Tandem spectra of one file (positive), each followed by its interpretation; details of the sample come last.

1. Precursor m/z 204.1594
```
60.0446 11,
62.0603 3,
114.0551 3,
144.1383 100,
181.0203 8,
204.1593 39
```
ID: Likely formula C10H21NO3 ([M+H]+, ion C10H22NO3+). Elutes at 9.1 min.
Peak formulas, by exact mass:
  60.0446 C2H6NO+
  144.1383 C8H18NO+ loss of C2H4O2
  204.1593 C10H22NO3+ precursor

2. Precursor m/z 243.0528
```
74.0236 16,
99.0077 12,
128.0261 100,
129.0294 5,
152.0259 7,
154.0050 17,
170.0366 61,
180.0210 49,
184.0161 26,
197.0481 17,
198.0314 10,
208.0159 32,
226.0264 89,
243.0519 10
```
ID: [M+H]+ of 4-Chlorokynurenine (C10H11ClN2O3); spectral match. Nc1cc(Cl)ccc1C(=O)CC(N)C(=O)O No standard was run, so an isomer is possible. Elutes at 9.1 min.
Peak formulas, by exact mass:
  74.0236 C2H4NO2+
  128.0261 C6H7ClN+ (*c1ccc(Cl)cc1N)
  152.0259 C8H7ClN+ loss of C2H5NO3
  154.0050 C7H5ClNO+ (*C(=O)c1ccc(Cl)cc1N)
  170.0366 C8H9ClNO+ (*CC(=O)c1ccc(Cl)cc1N)
  180.0210 C9H7ClNO+ loss of CH5NO2
  184.0161 C8H7ClNO2+ loss of C2H5NO
  197.0481 C9H10ClN2O+ loss of CH2O2
  208.0159 C10H7ClNO2+ loss of H2O + NH3
  226.0264 C10H9ClNO3+ loss of NH3
  243.0519 C10H12ClN2O3+ precursor

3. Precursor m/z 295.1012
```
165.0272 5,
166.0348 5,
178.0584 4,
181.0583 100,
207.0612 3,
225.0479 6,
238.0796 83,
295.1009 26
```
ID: Unassigned. Elutes at 9.1 min.

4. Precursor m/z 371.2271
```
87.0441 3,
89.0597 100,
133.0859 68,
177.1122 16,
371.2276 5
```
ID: Composition C16H35O9+; not identified further. Elutes at 9.1 min.
Peak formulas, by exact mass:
  89.0597 C4H9O2+
  133.0859 C6H13O3+
  177.1122 C8H17O4+
  371.2276 C16H35O9+ precursor

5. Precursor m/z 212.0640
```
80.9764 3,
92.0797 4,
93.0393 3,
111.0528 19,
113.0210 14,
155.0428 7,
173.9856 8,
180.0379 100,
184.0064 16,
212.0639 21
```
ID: Likely formula C6H11N3O4 ([M+Na]+, ion C6H11N3NaO4+). Elutes at 9.1 min.
Chance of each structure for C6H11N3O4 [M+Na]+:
  caracemide, CNC(=O)ON(C(C)=O)C(=O)NC: 0.21
  other: 0.79
Peak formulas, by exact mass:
  111.0528 C3H8N2NaO+
  113.0210 C3H6NaO3+ loss of C3H5N3O
  155.0428 C4H8N2NaO3+ loss of C2H3NO
  180.0379 C5H7N3NaO3+ loss of CH4O
  212.0639 C6H11N3NaO4+ precursor

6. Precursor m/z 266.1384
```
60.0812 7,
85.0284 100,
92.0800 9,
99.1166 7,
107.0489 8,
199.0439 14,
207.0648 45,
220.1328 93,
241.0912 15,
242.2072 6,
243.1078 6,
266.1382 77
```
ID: Composition C14H20NO4+; not identified further. Elutes at 9.1 min.
Peak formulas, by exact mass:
  60.0812 C3H10N+
  85.0284 C4H5O2+
  99.1166 C7H15+
  107.0489 C7H7O+
  207.0648 C11H11O4+ loss of C3H9N
  220.1328 C13H18NO2+ loss of CH2O2
  266.1382 C14H20NO4+ precursor

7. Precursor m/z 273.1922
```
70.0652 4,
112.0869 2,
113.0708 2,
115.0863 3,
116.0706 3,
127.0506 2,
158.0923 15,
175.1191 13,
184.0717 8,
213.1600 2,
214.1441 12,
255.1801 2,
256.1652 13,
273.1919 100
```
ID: [M+H]+ of C12H24N4O3. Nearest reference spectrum Arg-C6:0, CCCCCC(=O)NC(CCCNC(=N)N)C(=O)O; the fit is partial, so an isomer is as likely. Elutes at 9.1 min.
Peak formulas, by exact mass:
  112.0869 C5H10N3+
  113.0708 C5H9N2O+
  115.0863 C5H11N2O+
  116.0706 C5H10NO2+
  158.0923 C6H12N3O2+
  175.1191 C6H15N4O2+ loss of C6H10O
  213.1600 C11H21N2O2+ loss of CH4N2O
  214.1441 C11H20NO3+ loss of CH5N3
  256.1652 C12H22N3O3+ loss of NH3
  273.1919 C12H25N4O3+ precursor

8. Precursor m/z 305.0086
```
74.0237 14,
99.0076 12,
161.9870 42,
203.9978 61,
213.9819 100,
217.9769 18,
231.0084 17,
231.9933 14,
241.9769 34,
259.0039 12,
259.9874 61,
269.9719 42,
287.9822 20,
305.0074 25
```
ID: Likely formula C11H10Cl2N2O4 ([M+H]+, ion C11H11Cl2N2O4+). Elutes at 9.2 min.
Peak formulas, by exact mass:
  74.0237 C2H4NO2+
  99.0076 C4H3O3+
  161.9870 C6H6Cl2N+
  203.9978 C8H8Cl2NO+
  213.9819 C9H6Cl2NO+ loss of C2H5NO3
  217.9769 C8H6Cl2NO2+ loss of C3H5NO2
  231.0084 C9H9Cl2N2O+ loss of C2H2O3
  231.9933 C9H8Cl2NO2+ loss of C2H3NO2
  241.9769 C10H6Cl2NO2+ loss of CH5NO2
  259.0039 C10H9Cl2N2O2+ loss of CH2O2
  259.9874 C10H8Cl2NO3+ loss of CH3NO
  269.9719 C11H6Cl2NO3+ loss of H2O + NH3
  287.9822 C11H8Cl2NO4+ loss of NH3
  305.0074 C11H11Cl2N2O4+ precursor

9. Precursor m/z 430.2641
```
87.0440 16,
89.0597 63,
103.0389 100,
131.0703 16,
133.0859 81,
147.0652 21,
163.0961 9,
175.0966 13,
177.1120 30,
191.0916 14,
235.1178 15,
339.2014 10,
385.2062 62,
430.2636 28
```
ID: Likely formula C18H36O10 ([M+NH4]+, ion C18H40NO10+). Elutes at 9.2 min.
Chance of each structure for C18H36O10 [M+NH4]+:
  CCOC(=O)COCCOCCOCCOCCOCCOCCOCCO: 0.35
  COC(=O)CCOCCOCCOCCOCCOCCOCCOCCO: 0.13
  other: 0.52
Peak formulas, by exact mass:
  87.0440 C4H7O2+
  89.0597 C4H9O2+
  103.0389 C4H7O3+
  131.0703 C6H11O3+
  133.0859 C6H13O3+
  147.0652 C6H11O4+
  163.0961 C7H15O4+
  175.0966 C8H15O4+
  177.1120 C8H17O4+
  191.0916 C8H15O5+
  235.1178 C10H19O6+
  339.2014 C15H31O8+ loss of C3H9NO2
  385.2062 C16H33O10+ loss of C2H7N
  430.2636 C18H40NO10+ precursor

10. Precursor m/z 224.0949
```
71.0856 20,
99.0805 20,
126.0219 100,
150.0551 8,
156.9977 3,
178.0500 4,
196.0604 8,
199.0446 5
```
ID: Likely formula C8H17NO4S ([M+H]+, ion C8H18NO4S+). Elutes at 9.3 min.
Peak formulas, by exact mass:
  71.0856 C5H11+
  99.0805 C6H11O+
  126.0219 C2H8NO3S+ loss of C6H10O

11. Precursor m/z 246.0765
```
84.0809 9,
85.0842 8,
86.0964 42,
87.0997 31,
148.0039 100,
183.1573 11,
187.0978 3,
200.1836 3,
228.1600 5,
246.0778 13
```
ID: Likely formula C8H17NO4S ([M+Na]+, ion C8H17NNaO4S+). This ion alone may not settle the call. Elutes at 9.3 min.
Peak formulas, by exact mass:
  84.0809 C5H10N+
  86.0964 C5H12N+
  148.0039 C2H7NNaO3S+ loss of C6H10O
  246.0778 C8H17NNaO4S+ precursor

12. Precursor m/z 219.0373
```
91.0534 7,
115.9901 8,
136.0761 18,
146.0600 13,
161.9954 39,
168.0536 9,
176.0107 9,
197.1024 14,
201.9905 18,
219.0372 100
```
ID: Unknown. Elutes at 9.3 min.

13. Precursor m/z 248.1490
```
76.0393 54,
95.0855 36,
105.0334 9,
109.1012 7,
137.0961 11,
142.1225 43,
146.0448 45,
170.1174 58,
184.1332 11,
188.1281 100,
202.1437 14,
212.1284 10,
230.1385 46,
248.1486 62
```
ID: Likely formula C11H21NO5 ([M+H]+, ion C11H22NO5+). Class: Carboxylic acids and derivatives. Elutes at 9.4 min.
Chance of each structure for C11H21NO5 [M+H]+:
  CCCCCC(O)C(CC(=O)O)NCC(=O)O (in silico): 0.12
  CCCCC(O)CC(CC(=O)O)NCC(=O)O (in silico): 0.03
  other: 0.85
Peak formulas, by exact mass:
  76.0393 C2H6NO2+
  95.0855 C7H11+
  105.0334 C7H5O+
  109.1012 C8H13+
  137.0961 C9H13O+
  142.1225 C8H16NO+
  146.0448 C5H8NO4+
  170.1174 C9H16NO2+ loss of C2H6O3
  184.1332 C10H18NO2+ loss of CH2O2 + H2O
  188.1281 C9H18NO3+ loss of C2H4O2
  202.1437 C10H20NO3+ loss of CH2O2
  212.1284 C11H18NO3+ loss of 2 H2O
  230.1385 C11H20NO4+ loss of H2O
  248.1486 C11H22NO5+ precursor

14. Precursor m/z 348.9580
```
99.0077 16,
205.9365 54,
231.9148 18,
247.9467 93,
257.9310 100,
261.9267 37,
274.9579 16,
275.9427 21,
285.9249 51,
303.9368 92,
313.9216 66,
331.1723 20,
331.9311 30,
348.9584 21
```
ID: Likely formula C11H10BrClN2O4 ([M+H]+, ion C11H11BrClN2O4+). Elutes at 9.4 min.
Peak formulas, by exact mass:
  99.0077 C4H3O3+
  205.9365 C6H6BrClN+
  247.9467 C8H8BrClNO+
  257.9310 C9H6BrClNO+ loss of C2H5NO3
  261.9267 C8H6BrClNO2+ loss of C3H5NO2
  274.9579 C9H9BrClN2O+ loss of C2H2O3
  275.9427 C9H8BrClNO2+ loss of C2H3NO2
  303.9368 C10H8BrClNO3+ loss of CH3NO
  313.9216 C11H6BrClNO3+ loss of H2O + NH3
  331.9311 C11H8BrClNO4+ loss of NH3
  348.9584 C11H11BrClN2O4+ precursor

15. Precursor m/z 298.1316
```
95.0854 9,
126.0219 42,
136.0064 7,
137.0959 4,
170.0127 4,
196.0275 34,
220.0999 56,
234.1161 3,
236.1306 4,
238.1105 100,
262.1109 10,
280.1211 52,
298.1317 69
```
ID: Likely formula C11H23NO6S ([M+H]+, ion C11H24NO6S+). Elutes at 9.4 min.
Peak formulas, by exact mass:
  95.0854 C7H11+
  126.0219 C2H8NO3S+
  136.0064 C3H6NO3S+
  196.0275 C5H10NO5S+
  220.0999 C9H18NO3S+ loss of C2H6O3
  236.1306 C10H22NO3S+ loss of CH2O3
  238.1105 C9H20NO4S+ loss of C2H4O2
  262.1109 C11H20NO4S+ loss of 2 H2O
  280.1211 C11H22NO5S+ loss of H2O
  298.1317 C11H24NO6S+ precursor

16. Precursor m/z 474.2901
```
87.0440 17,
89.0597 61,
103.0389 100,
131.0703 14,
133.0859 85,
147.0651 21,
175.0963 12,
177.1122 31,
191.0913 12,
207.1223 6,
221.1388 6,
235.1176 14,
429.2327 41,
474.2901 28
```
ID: Likely formula C20H40O11 ([M+NH4]+, ion C20H44NO11+). Elutes at 9.4 min.
Chance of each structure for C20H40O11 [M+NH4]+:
  CCOC(=O)COCCOCCOCCOCCOCCOCCOCCOCCO (in silico): 0.19
  other: 0.81
Peak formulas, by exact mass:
  87.0440 C4H7O2+
  89.0597 C4H9O2+
  103.0389 C4H7O3+
  131.0703 C6H11O3+
  133.0859 C6H13O3+
  147.0651 C6H11O4+
  175.0963 C8H15O4+
  177.1122 C8H17O4+
  191.0913 C8H15O5+
  207.1223 C9H19O5+
  221.1388 C10H21O5+
  235.1176 C10H19O6+
  429.2327 C18H37O11+ loss of C2H7N
  474.2901 C20H44NO11+ precursor

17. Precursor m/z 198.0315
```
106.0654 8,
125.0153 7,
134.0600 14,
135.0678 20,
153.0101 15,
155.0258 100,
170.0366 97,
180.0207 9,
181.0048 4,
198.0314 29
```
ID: Composition C9H9ClNO2+; not identified further. Elutes at 9.5 min.
Peak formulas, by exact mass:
  106.0654 C7H8N+ loss of C2HClO2
  125.0153 C7H6Cl+ loss of C2H3NO2
  134.0600 C8H8NO+ loss of CHClO
  135.0678 C8H9NO+•
  153.0101 C8H6ClO+ loss of CH3NO
  155.0258 C8H8ClO+ loss of HNCO
  170.0366 C8H9ClNO+ loss of CO
  180.0207 C9H7ClNO+ loss of H2O
  198.0314 C9H9ClNO2+ precursor

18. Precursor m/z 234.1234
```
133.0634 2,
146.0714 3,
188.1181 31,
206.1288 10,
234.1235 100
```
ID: Likely formula C12H15N3O2 ([M+H]+, ion C12H16N3O2+). Elutes at 9.6 min.
Peak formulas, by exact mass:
  146.0714 C8H8N3+ loss of C4H8O2
  188.1181 C11H14N3+ loss of CH2O2
  206.1288 C11H16N3O+ loss of CO
  234.1235 C12H16N3O2+ precursor

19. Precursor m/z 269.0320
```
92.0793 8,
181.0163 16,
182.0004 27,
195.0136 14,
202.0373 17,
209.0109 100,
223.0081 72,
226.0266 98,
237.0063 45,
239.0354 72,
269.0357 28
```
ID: Likely formula C11H9ClN2O4 ([M+H]+, ion C11H10ClN2O4+). Elutes at 9.6 min.
Peak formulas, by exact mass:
  181.0163 C8H6ClN2O+ loss of C3H4O3
  182.0004 C8H5ClNO2+ loss of C3H5NO2
  202.0373 C10H6N2O3+•
  209.0109 C9H6ClN2O2+ loss of C2H4O2
  226.0266 C10H9ClNO3+ loss of HNCO
  237.0063 C10H6ClN2O3+ loss of CH4O

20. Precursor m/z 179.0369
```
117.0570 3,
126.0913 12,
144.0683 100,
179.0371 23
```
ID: Composition C9H8ClN2+; not identified further. Elutes at 9.6 min.
Chance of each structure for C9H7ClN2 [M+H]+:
  5-chloroquinolin-8-amine, Nc1ccc(Cl)c2cccnc12: 0.13
  other: 0.87
Peak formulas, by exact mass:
  144.0683 C9H8N2+•
  179.0371 C9H8ClN2+ precursor

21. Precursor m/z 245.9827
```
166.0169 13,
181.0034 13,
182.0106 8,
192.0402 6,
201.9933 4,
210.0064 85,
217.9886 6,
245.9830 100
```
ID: Likely formula C8H5Cl2N3O2 ([M+H]+, ion C8H6Cl2N3O2+). Elutes at 9.6 min.
Chance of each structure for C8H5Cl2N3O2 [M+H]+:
  Cn1nc(Cl)c2c(Cl)c(C(=O)O)cnc21: 0.17
  Cn1ncc2c(Cl)c(C(=O)O)c(Cl)nc21 (in silico): 0.04
  other: 0.79
Peak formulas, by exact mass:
  166.0169 C7H5ClN3+ loss of CHClO2
  181.0034 C7H4ClN3O+•
  182.0106 C7H5ClN3O+ loss of CHClO
  201.9933 C7H6Cl2N3+ loss of CO2
  210.0064 C8H5ClN3O2+ loss of HCl
  217.9886 C7H6Cl2N3O+ loss of CO
  245.9830 C8H6Cl2N3O2+ precursor

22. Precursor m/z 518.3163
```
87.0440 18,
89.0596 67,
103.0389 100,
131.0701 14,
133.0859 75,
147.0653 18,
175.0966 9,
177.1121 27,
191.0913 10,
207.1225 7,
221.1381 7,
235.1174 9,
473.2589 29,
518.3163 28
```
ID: Likely formula C22H44O12 ([M+NH4]+, ion C22H48NO12+). Elutes at 9.6 min.
Chance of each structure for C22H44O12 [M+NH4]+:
  CCOC(=O)COCCOCCOCCOCCOCCOCCOCCOCCOCCO (in silico): 0.20
  COC(=O)CCOCCOCCOCCOCCOCCOCCOCCOCCOCCO: 0.03
  other: 0.77
Peak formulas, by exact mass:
  87.0440 C4H7O2+
  89.0596 C4H9O2+
  103.0389 C4H7O3+
  131.0701 C6H11O3+
  133.0859 C6H13O3+
  147.0653 C6H11O4+
  175.0966 C8H15O4+
  177.1121 C8H17O4+
  191.0913 C8H15O5+
  207.1225 C9H19O5+
  221.1381 C10H21O5+
  235.1174 C10H19O6+
  473.2589 C20H41O12+ loss of C2H7N
  518.3163 C22H48NO12+ precursor

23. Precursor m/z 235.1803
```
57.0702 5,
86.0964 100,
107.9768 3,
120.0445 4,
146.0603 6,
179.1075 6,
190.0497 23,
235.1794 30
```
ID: Likely formula C14H22N2O ([M+H]+, ion C14H23N2O+). Elutes at 9.7 min.
Peak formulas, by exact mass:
  57.0702 C4H9+
  86.0964 C5H12N+
  235.1794 C14H23N2O+ precursor

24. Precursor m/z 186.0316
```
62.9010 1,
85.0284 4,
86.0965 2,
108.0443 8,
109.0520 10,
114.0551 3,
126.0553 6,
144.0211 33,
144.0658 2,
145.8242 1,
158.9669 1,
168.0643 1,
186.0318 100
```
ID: Likely formula C8H8ClNO2 ([M+H]+, ion C8H9ClNO2+). Elutes at 9.7 min.
Chance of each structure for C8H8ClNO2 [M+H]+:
  N-(3-chloro-4-hydroxyphenyl)acetamide, CC(=O)Nc1ccc(O)c(Cl)c1: 0.41
  other: 0.59
Peak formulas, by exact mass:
  85.0284 C4H5O2+
  108.0443 C6H6NO+ loss of C2H3ClO
  109.0520 C6H7NO+•
  114.0551 C5H8NO2+ loss of C3HCl
  126.0553 C6H8NO2+ loss of C2HCl
  144.0211 C6H7ClNO+ loss of C2H2O
  186.0318 C8H9ClNO2+ precursor

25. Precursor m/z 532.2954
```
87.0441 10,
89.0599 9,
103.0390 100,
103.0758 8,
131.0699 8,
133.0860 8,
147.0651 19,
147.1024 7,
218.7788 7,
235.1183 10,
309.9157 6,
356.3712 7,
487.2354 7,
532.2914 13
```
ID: Likely formula C22H42O13 ([M+NH4]+, ion C22H46NO13+). Elutes at 9.8 min.
Chance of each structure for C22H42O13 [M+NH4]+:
  COC(=O)CCOCCOCCOCCOCCOCCOCCOCCOCCOCC(=O)O: 0.21
  O=CCOCCOCCOCCOCCOCCOCCOCCOCCOCCOCC(=O)O: 0.18
  COC(=O)COCCOCCOCCOCCOCCOCCOCCOCCOCC(=O)OC: 0.06
  CC(=O)OCCOCCOCCOCCOCCOCCOCCOCCOCCOCC(=O)O: 0.06
  other: 0.49
Peak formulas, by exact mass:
  87.0441 C4H7O2+
  89.0599 C4H9O2+
  103.0390 C4H7O3+
  103.0758 C5H11O2+
  131.0699 C6H11O3+
  133.0860 C6H13O3+
  147.0651 C6H11O4+
  147.1024 C7H15O3+
  235.1183 C10H19O6+
  532.2914 C22H46NO13+ precursor

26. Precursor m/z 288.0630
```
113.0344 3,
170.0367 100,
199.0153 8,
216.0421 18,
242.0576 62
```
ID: Likely formula C12H14ClNO5 ([M+H]+, ion C12H15ClNO5+). Elutes at 9.8 min.
Chance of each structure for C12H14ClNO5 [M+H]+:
  CC(O)C(=O)NC(Cc1ccc(O)c(Cl)c1)C(=O)O (in silico): 0.23
  other: 0.77
Peak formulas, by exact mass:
  170.0367 C8H9ClNO+
  199.0153 C9H8ClO3+ loss of C3H7NO2
  216.0421 C9H11ClNO3+ loss of C3H4O2
  242.0576 C11H13ClNO3+ loss of CH2O2

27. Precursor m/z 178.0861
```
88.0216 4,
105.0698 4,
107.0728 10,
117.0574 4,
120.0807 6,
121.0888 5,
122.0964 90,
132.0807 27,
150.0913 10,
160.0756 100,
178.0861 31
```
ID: Likely formula C10H11NO2 ([M+H]+, ion C10H12NO2+). Elutes at 9.8 min.
Peak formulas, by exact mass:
  120.0807 C8H10N+ loss of C2H2O2
  122.0964 C8H12N+ loss of C2O2
  132.0807 C9H10N+ loss of CH2O2
  150.0913 C9H12NO+ loss of CO
  160.0756 C10H10NO+ loss of H2O
  178.0861 C10H12NO2+ precursor

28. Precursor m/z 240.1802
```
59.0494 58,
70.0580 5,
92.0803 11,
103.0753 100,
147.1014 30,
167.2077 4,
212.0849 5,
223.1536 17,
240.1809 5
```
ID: [M+NH4]+ of C10H22O5: Tetraglyme, COCCOCCOCCOCCOC. Elutes at 9.8 min.
Chance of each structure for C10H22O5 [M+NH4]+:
  Tetraglyme, COCCOCCOCCOCCOC: 0.98
  other: 0.02
Peak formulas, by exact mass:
  59.0494 C3H7O+
  103.0753 C5H11O2+ (*CCOCCOC)
  147.1014 C7H15O3+ (*CCOCCOCCOC)
  223.1536 C10H23O5+ loss of NH3
  240.1809 C10H26NO5+ precursor

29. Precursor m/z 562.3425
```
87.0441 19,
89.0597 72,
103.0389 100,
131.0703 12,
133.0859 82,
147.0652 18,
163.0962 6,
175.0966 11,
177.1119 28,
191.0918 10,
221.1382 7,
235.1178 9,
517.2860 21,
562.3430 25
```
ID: Likely formula C24H48O13 ([M+NH4]+, ion C24H52NO13+). Elutes at 9.9 min.
Chance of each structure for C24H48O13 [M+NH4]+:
  CCOC(=O)COCCOCCOCCOCCOCCOCCOCCOCCOCCOCCO (in silico): 0.19
  COC(=O)CCOCCOCCOCCOCCOCCOCCOCCOCCOCCOCCO: 0.03
  other: 0.78
Peak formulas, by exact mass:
  87.0441 C4H7O2+
  89.0597 C4H9O2+
  103.0389 C4H7O3+
  131.0703 C6H11O3+
  133.0859 C6H13O3+
  147.0652 C6H11O4+
  163.0962 C7H15O4+
  175.0966 C8H15O4+
  177.1119 C8H17O4+
  191.0918 C8H15O5+
  221.1382 C10H21O5+
  235.1178 C10H19O6+
  517.2860 C22H45O13+ loss of C2H7N
  562.3430 C24H52NO13+ precursor

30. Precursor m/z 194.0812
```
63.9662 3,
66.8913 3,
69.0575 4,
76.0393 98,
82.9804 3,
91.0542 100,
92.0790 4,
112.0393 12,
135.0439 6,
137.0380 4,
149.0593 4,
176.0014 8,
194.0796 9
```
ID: [M+H]+ of C10H11NO3: Phenylacetylglycine, O=C(O)CNC(=O)Cc1ccccc1. Elutes at 9.9 min.
Chance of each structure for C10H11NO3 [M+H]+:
  Phenylacetylglycine, O=C(O)CNC(=O)Cc1ccccc1: 0.91
  other: 0.09
Peak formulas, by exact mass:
  76.0393 C2H6NO2+
  91.0542 C7H7+ benzyl/tropylium
  112.0393 C5H6NO2+ loss of C5H6O
  135.0439 C8H7O2+ loss of C2H5NO
  149.0593 C9H9O2+ loss of CH3NO
  194.0796 C10H12NO3+ precursor

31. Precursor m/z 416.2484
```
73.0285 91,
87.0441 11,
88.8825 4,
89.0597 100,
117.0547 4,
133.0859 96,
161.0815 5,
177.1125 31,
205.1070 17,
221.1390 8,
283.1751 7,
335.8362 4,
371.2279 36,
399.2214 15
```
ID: Likely formula C17H34O10 ([M+NH4]+, ion C17H38NO10+). Class: Carboxylic acids and derivatives. Elutes at 10.0 min.
Chance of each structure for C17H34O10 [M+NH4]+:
  O=COCCOCCOCCOCCOCCOCCOCCOCCO (in silico): 0.21
  other: 0.79
Peak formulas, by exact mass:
  73.0285 C3H5O2+
  87.0441 C4H7O2+
  89.0597 C4H9O2+
  117.0547 C5H9O3+
  133.0859 C6H13O3+
  161.0815 C7H13O4+
  177.1125 C8H17O4+
  205.1070 C9H17O5+
  221.1390 C10H21O5+
  283.1751 C12H27O7+
  371.2279 C16H35O9+ loss of CH3NO
  399.2214 C17H35O10+ loss of NH3

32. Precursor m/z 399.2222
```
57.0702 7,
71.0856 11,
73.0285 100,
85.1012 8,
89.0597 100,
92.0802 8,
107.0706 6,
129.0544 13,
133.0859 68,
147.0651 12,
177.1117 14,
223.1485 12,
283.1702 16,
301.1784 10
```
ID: Likely formula C17H34O10 ([M+H]+, ion C17H35O10+). Elutes at 10.0 min.
Chance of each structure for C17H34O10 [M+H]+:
  O=COCCOCCOCCOCCOCCOCCOCCOCCO (in silico): 0.17
  O=C(O)CCOCCOCCOCCOCCOCCOCCOCCO: 0.15
  other: 0.68
Peak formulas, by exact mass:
  57.0702 C4H9+
  71.0856 C5H11+
  73.0285 C3H5O2+
  85.1012 C6H13+
  89.0597 C4H9O2+
  107.0706 C4H11O3+
  129.0544 C6H9O3+
  133.0859 C6H13O3+
  147.0651 C6H11O4+
  177.1117 C8H17O4+

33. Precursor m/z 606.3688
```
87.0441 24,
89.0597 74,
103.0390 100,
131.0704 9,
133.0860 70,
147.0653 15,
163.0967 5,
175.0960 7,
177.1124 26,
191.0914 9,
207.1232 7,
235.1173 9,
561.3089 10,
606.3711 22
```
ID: Likely formula C26H52O14 ([M+NH4]+, ion C26H56NO14+). Elutes at 10.0 min.
Chance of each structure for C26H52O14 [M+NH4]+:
  CCOC(=O)COCCOCCOCCOCCOCCOCCOCCOCCOCCOCCOCCO (in silico): 0.11
  COC(=O)CCOCCOCCOCCOCCOCCOCCOCCOCCOCCOCCOCCO: 0.06
  other: 0.83
Peak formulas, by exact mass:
  87.0441 C4H7O2+
  89.0597 C4H9O2+
  103.0390 C4H7O3+
  131.0704 C6H11O3+
  133.0860 C6H13O3+
  147.0653 C6H11O4+
  163.0967 C7H15O4+
  175.0960 C8H15O4+
  177.1124 C8H17O4+
  191.0914 C8H15O5+
  207.1232 C9H19O5+
  235.1173 C10H19O6+
  606.3711 C26H56NO14+ precursor

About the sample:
Sample origin: Homo sapiens
Material: cord serum
Method: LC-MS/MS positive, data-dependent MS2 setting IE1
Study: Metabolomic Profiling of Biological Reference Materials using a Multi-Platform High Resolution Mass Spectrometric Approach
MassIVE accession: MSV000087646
